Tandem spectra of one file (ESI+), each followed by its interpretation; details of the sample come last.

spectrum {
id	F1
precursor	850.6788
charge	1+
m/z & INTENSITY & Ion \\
601.2936 & 1 &  \\
677.6027 & 1 & C41H82NaO5+ \\
762.3411 & 1 &  \\
792.6326 & 3 &  \\
850.6744 & 100 & precursor \\
}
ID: Ion formula C48H93NNaO9+; adduct and structure open. This ion alone may not settle the call. Eluted at 719 s. CE 20.

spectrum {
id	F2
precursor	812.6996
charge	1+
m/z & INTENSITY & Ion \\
184.0764 & 4 &  \\
284.2935 & 8 & C18H38NO+ \\
632.6333 & 28 & C42H82NO2+ \\
650.6447 & 100 & C42H84NO3+ \\
651.6457 & 13 &  \\
}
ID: Ion C48H94NO8+, likely [M+H]+ of C48H93NO8; structure open. Likely class: Sphingolipids. Eluted at 722 s. CE 20.

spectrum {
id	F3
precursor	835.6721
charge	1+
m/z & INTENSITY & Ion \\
86.0960 & 2 & C5H12N+ \\
146.9811 & 1 & C2H5NaO4P+ \\
151.0956 & 1 &  \\
264.2675 & 1 & C18H34N+ \\
358.0608 & 1 &  \\
652.6000 & 3 &  \\
653.5981 & 2 &  \\
727.7024 & 2 & C46H92N2NaO2+ \\
776.5912 & 16 & C44H84NNaO6P+ loss of C3H9N \\
777.6021 & 3 &  \\
778.2501 & 1 &  \\
800.6954 & 1 &  \\
835.6682 & 100 & precursor \\
}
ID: Lipid SM 42:2;O2 (C47H93N2O6P, [M+Na]+); chains and positions are not fixed. Eluted at 717 s. CE 20.

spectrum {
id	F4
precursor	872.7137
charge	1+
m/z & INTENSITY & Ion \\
59.0600 & 23 &  \\
163.0163 & 5 &  \\
184.0723 & 93 & C5H15NO4P+ \\
213.0458 & 3 &  \\
273.1663 & 6 &  \\
367.3205 & 5 & C23H43O3+ \\
376.2509 & 3 &  \\
636.8636 & 3 &  \\
687.6297 & 39 & C45H83O4+ \\
784.9268 & 4 &  \\
814.6124 & 4 &  \\
872.7079 & 100 & precursor \\
}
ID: phosphatidylcholine; PC 42:1; C50H98NO8P; [M+H]+. Sum composition; the individual chains are not resolved. Eluted at 757 s. CE 20.

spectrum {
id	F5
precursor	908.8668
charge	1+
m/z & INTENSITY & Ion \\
59.0613 & 49 &  \\
125.1337 & 7 &  \\
438.9574 & 5 &  \\
523.4726 & 5 & C33H63O4+ \\
606.9933 & 6 &  \\
607.5667 & 100 & C39H75O4+ \\
608.5786 & 23 &  \\
624.4522 & 7 &  \\
640.1500 & 4 &  \\
663.6418 & 23 &  \\
695.4640 & 28 &  \\
714.9785 & 7 &  \\
733.0457 & 6 &  \\
750.5638 & 3 &  \\
760.9620 & 10 &  \\
777.0106 & 10 &  \\
789.0088 & 4 &  \\
799.8807 & 5 &  \\
908.8679 & 31 & precursor \\
}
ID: Lipid: TG 54:0 (C57H110O6, [M+NH4]+). Eluted at 1023 s. CE 20.

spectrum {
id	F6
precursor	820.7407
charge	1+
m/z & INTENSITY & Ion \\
111.0791 & 4 &  \\
219.1205 & 7 &  \\
223.1676 & 12 &  \\
285.2469 & 4 &  \\
309.2797 & 4 & C20H37O2+ \\
521.4530 & 31 &  \\
522.4563 & 12 &  \\
523.4715 & 6 & C33H63O4+ \\
547.4693 & 24 &  \\
549.4869 & 100 & C35H65O4+ \\
550.4946 & 9 &  \\
563.4976 & 4 &  \\
575.5011 & 18 & C37H67O4+ \\
577.5197 & 37 & C37H69O4+ \\
589.9928 & 4 &  \\
601.0804 & 11 &  \\
635.6005 & 4 &  \\
692.4956 & 5 &  \\
762.5904 & 13 &  \\
803.7460 & 6 &  \\
804.5747 & 9 &  \\
820.7343 & 24 & precursor \\
}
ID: Level 3: TG 48:2 | C51H94O6 | [M+NH4]+. Sum composition; the individual chains are not resolved. Eluted at 821 s. CE 20.

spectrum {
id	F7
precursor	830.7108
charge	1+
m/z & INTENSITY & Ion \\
59.0608 & 8 &  \\
184.0717 & 5 &  \\
650.6434 & 25 & C42H84NO3+ \\
651.6423 & 4 &  \\
668.6542 & 100 & C42H86NO4+ \\
669.6587 & 11 &  \\
}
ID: Ion C48H96NO9+, likely [M+H]+ of C48H95NO9; structure open. Likely class: Sphingolipids. Eluted at 734 s. CE 20.

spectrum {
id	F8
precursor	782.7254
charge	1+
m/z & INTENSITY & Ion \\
55.0532 & 11 &  \\
59.0596 & 28 &  \\
71.0851 & 14 & C5H11+ \\
92.9725 & 7 &  \\
123.1161 & 10 & C9H15+ \\
214.2493 & 10 &  \\
225.2215 & 6 & C15H29O+ \\
481.4279 & 8 &  \\
490.9709 & 6 &  \\
495.4415 & 8 & C31H59O4+ \\
509.4543 & 100 & C32H61O4+ \\
510.4550 & 12 &  \\
523.4720 & 53 & C33H63O4+ \\
524.4745 & 11 &  \\
537.4504 & 10 &  \\
537.4875 & 77 & C34H65O4+ \\
538.0388 & 4 &  \\
538.4894 & 5 &  \\
651.0922 & 3 &  \\
782.7224 & 24 & precursor \\
}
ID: [M+NH4]+ of TG 45:0, C48H92O6 (rule-based lipid annotation). Sum composition; the individual chains are not resolved. Eluted at 828 s. CE 20.

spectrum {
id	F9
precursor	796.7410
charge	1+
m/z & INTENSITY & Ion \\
59.0591 & 9 &  \\
67.0544 & 4 & C5H7+ \\
83.0843 & 5 &  \\
95.0839 & 4 &  \\
419.0428 & 3 &  \\
495.4420 & 8 & C31H59O4+ \\
509.4565 & 6 & C32H61O4+ \\
523.4716 & 100 & C33H63O4+ \\
524.4759 & 6 &  \\
537.4872 & 18 & C34H65O4+ \\
538.4827 & 7 & C33H64NO4+ \\
551.5021 & 40 & C35H67O4+ \\
579.5344 & 15 & C37H71O4+ \\
736.9675 & 4 &  \\
796.7318 & 8 & precursor \\
}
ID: Lipid: TG 46:0 (C49H94O6, [M+NH4]+). Sum composition; the individual chains are not resolved. Eluted at 845 s. CE 20.

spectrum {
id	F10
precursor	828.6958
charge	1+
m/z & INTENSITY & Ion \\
59.0608 & 5 &  \\
648.6279 & 26 & C42H82NO3+ \\
649.6308 & 5 &  \\
666.6398 & 100 & C42H84NO4+ \\
667.6422 & 14 &  \\
}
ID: Lipid HexCer 42:0;O4 (C48H95NO10, [M+H-H2O]+); chains and positions are not fixed. Eluted at 719 s. CE 20.

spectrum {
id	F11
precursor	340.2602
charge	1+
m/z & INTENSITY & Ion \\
96.0813 & 16 & C6H10N+ \\
100.1130 & 5 &  \\
109.0733 & 5 &  \\
113.1071 & 5 & C6H13N2+ \\
114.0902 & 18 &  \\
115.0751 & 5 & C6H11O2+ \\
171.1348 & 4 &  \\
209.1648 & 42 & C12H21N2O+ \\
213.1964 & 16 & C12H25N2O+ \\
223.1469 & 4 &  \\
226.1905 & 3 &  \\
227.1787 & 9 & C17H23+ \\
322.2478 & 100 & C18H32N3O2+ loss of H2O \\
340.2596 & 50 & precursor \\
}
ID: Tentative composition C18H34N3O3+. Eluted at 1129 s. CE 20.

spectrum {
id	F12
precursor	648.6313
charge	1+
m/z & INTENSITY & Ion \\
123.1175 & 4 &  \\
252.2680 & 9 & C17H34N+ \\
264.2693 & 100 & C18H34N+ \\
282.2782 & 15 & C18H36NO+ \\
600.6054 & 4 &  \\
612.6074 & 11 & C42H78NO+ loss of 2 H2O \\
613.6088 & 3 &  \\
630.6194 & 76 & C42H80NO2+ loss of H2O \\
631.6201 & 4 &  \\
}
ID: Lipid: Cer 18:1;O2/24:1 (C42H81NO3, [M+H]+). Eluted at 732 s. CE 20.

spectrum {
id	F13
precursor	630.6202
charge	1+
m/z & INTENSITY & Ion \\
59.0616 & 13 &  \\
60.0440 & 3 &  \\
109.1012 & 3 &  \\
133.0836 & 5 &  \\
151.1463 & 4 &  \\
211.2019 & 7 &  \\
252.2665 & 15 &  \\
264.2683 & 100 & C18H34N+ \\
265.2673 & 3 &  \\
278.2454 & 6 &  \\
282.2788 & 11 & C18H36NO+ \\
366.3682 & 3 &  \\
612.6062 & 10 & C42H78NO+ loss of H2O \\
630.6187 & 55 & precursor \\
}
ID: Ion formula C42H80NO2+; adduct and structure open. Likely class: Sphingolipids. This ion alone may not settle the call. Possibly an in-source product of F12. Eluted at 733 s. CE 20.

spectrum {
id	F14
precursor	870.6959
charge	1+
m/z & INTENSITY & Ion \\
59.0597 & 61 &  \\
137.1284 & 9 &  \\
152.9338 & 9 &  \\
184.0729 & 100 & C5H15NO4P+ \\
185.0773 & 5 &  \\
196.1273 & 5 &  \\
353.2150 & 6 &  \\
546.4731 & 3 &  \\
551.5066 & 5 &  \\
694.9496 & 8 &  \\
783.0251 & 6 &  \\
870.6931 & 99 & precursor \\
}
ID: Lipid: PC 42:2 (C50H96NO8P, [M+H]+). Only the total of carbons and double bonds is known. Eluted at 741 s. CE 20.

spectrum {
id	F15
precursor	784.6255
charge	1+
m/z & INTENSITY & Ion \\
44.0494 & 18 & C2H6N+ \\
59.0605 & 27 &  \\
292.2943 & 6 &  \\
303.3075 & 3 &  \\
305.2843 & 4 &  \\
339.2897 & 7 & C21H39O3+ \\
365.3646 & 4 &  \\
367.3186 & 11 &  \\
390.2770 & 34 & C20H41NO4P+ \\
391.2766 & 7 &  \\
392.2942 & 15 & C27H38NO+ \\
393.3358 & 25 & C25H45O3+ \\
394.3356 & 4 &  \\
395.3522 & 100 & C25H47O3+ \\
396.3494 & 5 &  \\
492.3509 & 4 &  \\
495.4127 & 4 &  \\
518.3550 & 9 &  \\
643.6041 & 27 & C43H79O3+ \\
644.6045 & 6 &  \\
645.5515 & 4 &  \\
784.6223 & 35 & precursor \\
}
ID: Ion C45H87NO7P+, likely [M+H]+ of C45H86NO7P; structure open. Likely class: Glycerophospholipids. Eluted at 730 s. CE 20.

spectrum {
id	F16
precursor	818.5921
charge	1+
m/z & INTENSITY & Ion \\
85.1018 & 7 & C6H13+ \\
125.1303 & 8 &  \\
287.0060 & 8 &  \\
339.2964 & 5 &  \\
397.4350 & 3 &  \\
633.5816 & 100 & C41H77O4+ \\
634.5834 & 9 &  \\
720.5397 & 5 &  \\
818.5991 & 6 & precursor \\
}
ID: Lipid: PS 38:1 (C44H84NO10P, [M+H]+). Eluted at 1082 s. CE 20.

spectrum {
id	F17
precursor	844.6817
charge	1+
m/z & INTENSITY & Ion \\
59.0617 & 4 &  \\
124.9987 & 3 &  \\
184.0726 & 88 & C5H15NO4P+ \\
659.5948 & 4 & C43H79O4+ \\
844.6777 & 100 & precursor \\
}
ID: PC 40:1, C48H94NO8P, [M+H]+; phosphatidylcholine by its class-specific fragments. Sum composition; the individual chains are not resolved. Eluted at 738 s. CE 20.

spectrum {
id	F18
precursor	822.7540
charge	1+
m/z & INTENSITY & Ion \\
59.0615 & 36 &  \\
85.0990 & 14 &  \\
97.0997 & 8 &  \\
102.1279 & 9 & C6H16N+ \\
237.2162 & 13 &  \\
288.9637 & 17 &  \\
313.2740 & 20 & C19H37O3+ \\
521.4466 & 15 &  \\
523.4731 & 37 & C33H63O4+ \\
537.4827 & 11 &  \\
549.4870 & 80 & C35H65O4+ \\
550.4977 & 5 &  \\
551.5054 & 100 &  \\
552.2256 & 8 &  \\
552.5034 & 12 &  \\
563.4995 & 10 &  \\
577.5173 & 29 & C37H69O4+ \\
592.3261 & 21 &  \\
633.9458 & 8 &  \\
822.7507 & 28 & precursor \\
}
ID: Level 3: TG 48:1 | C51H96O6 | [M+NH4]+. Eluted at 847 s. CE 20.

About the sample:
Source given for the study: Mesocricetus auratus
MS platform: Agilent 6545 QTOF
Run details: chromatography: Reversed phase; Agilent InfinityLab Poroshell 120 EC-C18 (100 x 3mm,2.7um); material: Brain
Dataset: Advanced Lipidomics Using UHPLC-ESI-QTOF-MS/MS Reveals Novel Lipids in Hibernating Syrian Hamsters
